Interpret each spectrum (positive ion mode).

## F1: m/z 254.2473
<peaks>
254.247  100.0 <C16H32NO+ precursor>
69.071  50.0 <C5H9+ (loss of C11H23NO)>
83.086  36.3 <C6H11+ (loss of C10H21NO)>
57.071  31.3 <C4H9+ (loss of C12H23NO)>
97.102  29.2 <C7H13+ (loss of C9H19NO)>
212.237  25.6 <C14H30N+ (loss of C2H2O)>
60.045  19.7 <C2H6NO+ (loss of C14H26)>
219.211  15.1 <C16H27+ (loss of H2O + NH3)>
111.117  15.0 <C8H15+ (loss of C8H17NO)>
185.889  12.4
71.086  11.3 <C5H11+ (loss of C11H21NO)>
121.101  10.3 <C9H13+ (loss of C7H19NO)>
237.221  9.6 <C16H29O+ (loss of NH3)>
55.055  8.5 <C4H7+ (loss of C12H25NO)>
</peaks>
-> Ion formula C16H32NO+; adduct and structure open. It comes off at 6.6 min.
Ranked candidates for C16H31NO [M+H]+: N-[(E)-tetradec-2-enyl]acetamide, CCCCCCCCCCCC=CCNC(C)=O (0.22) | not listed (0.78)

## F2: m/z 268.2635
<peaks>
268.263  100.0 <C17H34NO+ precursor>
158.154  67.5 <C9H20NO+ (loss of C8H14)>
71.086  63.1 <C5H11+ (loss of C12H23NO)>
57.071  54.1 <C4H9+>
69.070  45.6 <C5H9+ (loss of C12H25NO)>
90.977  31.8
83.086  29.7 <C6H11+ (loss of C11H23NO)>
228.232  27.2 <C14H30NO+ (loss of C3H4)>
97.102  25.2 <C7H13+ (loss of C10H21NO)>
111.117  24.5 <C8H15+ (loss of C9H19NO)>
226.253  23.3 <C15H32N+ (loss of C2H2O)>
184.889  22.7
91.889  17.5
80.949  17.5
</peaks>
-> Ion formula C17H34NO+; adduct and structure open. It comes off at 6.6 min.
Ranked candidates for C17H33NO [M+H]+: N-[(E)-pentadec-2-enyl]acetamide, CCCCCCCCCCCCC=CCNC(C)=O (0.28) | not listed (0.72)

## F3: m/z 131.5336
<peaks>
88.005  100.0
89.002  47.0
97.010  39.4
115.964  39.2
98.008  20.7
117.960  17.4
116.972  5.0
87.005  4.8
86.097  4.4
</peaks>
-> Not annotated. It comes off at 6.8 min.

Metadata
Acquired on: Q Exactive
Study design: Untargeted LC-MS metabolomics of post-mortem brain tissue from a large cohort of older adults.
Run type: blank
Project: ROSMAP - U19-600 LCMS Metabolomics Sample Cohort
Keywords: brain
MassIVE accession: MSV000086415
